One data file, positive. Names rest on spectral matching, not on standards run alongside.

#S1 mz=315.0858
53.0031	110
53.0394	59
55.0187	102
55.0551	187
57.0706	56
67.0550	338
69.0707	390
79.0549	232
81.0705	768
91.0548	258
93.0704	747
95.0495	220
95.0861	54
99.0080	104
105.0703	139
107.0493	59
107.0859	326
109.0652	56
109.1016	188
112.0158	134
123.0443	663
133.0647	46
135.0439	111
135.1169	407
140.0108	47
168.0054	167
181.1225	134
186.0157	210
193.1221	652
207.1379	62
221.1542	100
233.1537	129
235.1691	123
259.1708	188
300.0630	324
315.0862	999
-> Best formula C17H14O6 as [M+H]+; not identified further. Eluted at 656 s.
Fragment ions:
  53.0031 = C3HO+
  53.0394 = C4H5+
  55.0187 = C3H3O+
  55.0551 = C4H7+
  67.0550 = C5H7+
  69.0707 = C5H9+
  79.0549 = C6H7+
  81.0705 = C6H9+
  91.0548 = C7H7+
  93.0704 = C7H9+
  95.0495 = C6H7O+
  99.0080 = C4H3O3+
  105.0703 = C8H9+
  107.0493 = C7H7O+
  109.0652 = C7H9O+
  112.0158 = C5H4O3+•
  123.0443 = C7H7O2+ loss of C10H8O4
  133.0647 = C9H9O+ loss of C8H6O5
  135.0439 = C8H7O2+ loss of C9H8O4
  168.0054 = C7H4O5+•
  186.0157 = C7H6O6+•
  300.0630 = C16H12O6+•
  315.0862 = precursor

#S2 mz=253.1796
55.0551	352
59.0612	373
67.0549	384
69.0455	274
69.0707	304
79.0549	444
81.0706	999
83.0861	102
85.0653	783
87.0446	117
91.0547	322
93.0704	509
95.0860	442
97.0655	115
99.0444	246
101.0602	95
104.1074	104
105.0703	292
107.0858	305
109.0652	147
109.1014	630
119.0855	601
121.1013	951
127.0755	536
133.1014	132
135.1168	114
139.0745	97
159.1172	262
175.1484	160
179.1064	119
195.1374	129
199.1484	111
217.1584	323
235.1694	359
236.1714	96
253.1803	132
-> Ion C15H25O3+, likely [M+H]+ of C15H24O3; structure open. Eluted at 665 s.
Fragment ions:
  55.0551 = C4H7+ loss of C11H18O3
  67.0549 = C5H7+ loss of C10H18O3
  69.0707 = C5H9+ loss of C10H16O3
  79.0549 = C6H7+ loss of C9H18O3
  81.0706 = C6H9+ loss of C9H16O3
  83.0861 = C6H11+ loss of C9H14O3
  85.0653 = C5H9O+ loss of C10H16O2
  87.0446 = C4H7O2+ loss of C11H18O
  91.0547 = C7H7+ loss of C8H18O3
  93.0704 = C7H9+ loss of C8H16O3
  95.0860 = C7H11+ loss of C8H14O3
  97.0655 = C6H9O+ loss of C9H16O2
  99.0444 = C5H7O2+ loss of C10H18O
  101.0602 = C5H9O2+ loss of C10H16O
  105.0703 = C8H9+ loss of C7H16O3
  107.0858 = C8H11+ loss of C7H14O3
  109.0652 = C7H9O+ loss of C8H16O2
  109.1014 = C8H13+ loss of C7H12O3
  119.0855 = C9H11+ loss of C6H14O3
  121.1013 = C9H13+ loss of C6H12O3
  127.0755 = C7H11O2+ loss of C8H14O
  133.1014 = C10H13+ loss of C5H12O3
  135.1168 = C10H15+ loss of C5H10O3
  159.1172 = C12H15+ loss of C3H10O3
  175.1484 = C13H19+ loss of C2H6O3
  179.1064 = C11H15O2+ loss of C4H10O
  195.1374 = C12H19O2+ loss of C3H6O
  199.1484 = C15H19+ loss of 3 H2O
  217.1584 = C15H21O+ loss of 2 H2O
  235.1694 = C15H23O2+ loss of H2O
  253.1803 = precursor
Ranked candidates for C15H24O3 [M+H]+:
  tricinonoic acid, C=C(C=CC(CCC(C)=O)C(C)C)CCC(=O)O: 15%
  7-methylidene-10-oxo-4-propan-2-ylundec-5-enoic acid, C=C(C=CC(CCC(=O)O)C(C)C)CCC(C)=O: 8%
  not listed: 77%

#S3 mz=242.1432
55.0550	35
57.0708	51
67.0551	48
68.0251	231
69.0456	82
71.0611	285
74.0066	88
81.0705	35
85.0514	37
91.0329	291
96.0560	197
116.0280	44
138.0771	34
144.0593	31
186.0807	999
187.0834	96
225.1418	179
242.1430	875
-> [M+H]+, C10H19N5S, CCNc1nc(NC(C)(C)C)nc(SC)n1, Terbutryn [level 2]. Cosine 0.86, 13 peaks. Eluted at 654 s.
Fragment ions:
  57.0708 = C4H9+ from *C(C)(C)C
  71.0611 = C3H7N2+ loss of C7H13N3S
  74.0066 = C2H4NS+ loss of C8H16N4
  91.0329 = C2H7N2S+ loss of C8H13N3
  96.0560 = C4H6N3+ loss of C6H14N2S
  116.0280 = C3H6N3S+ loss of C7H14N2
  138.0771 = C5H8N5+ loss of C5H12S
  144.0593 = C5H10N3S+ loss of C5H10N2
  186.0807 = C6H12N5S+ from *Nc1nc(NCC)nc(SC)n1
  242.1430 = precursor

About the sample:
Organism listed for the study: Water
Material: river water passive sampler extract
Method: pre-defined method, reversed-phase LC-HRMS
Tags: Network
Repository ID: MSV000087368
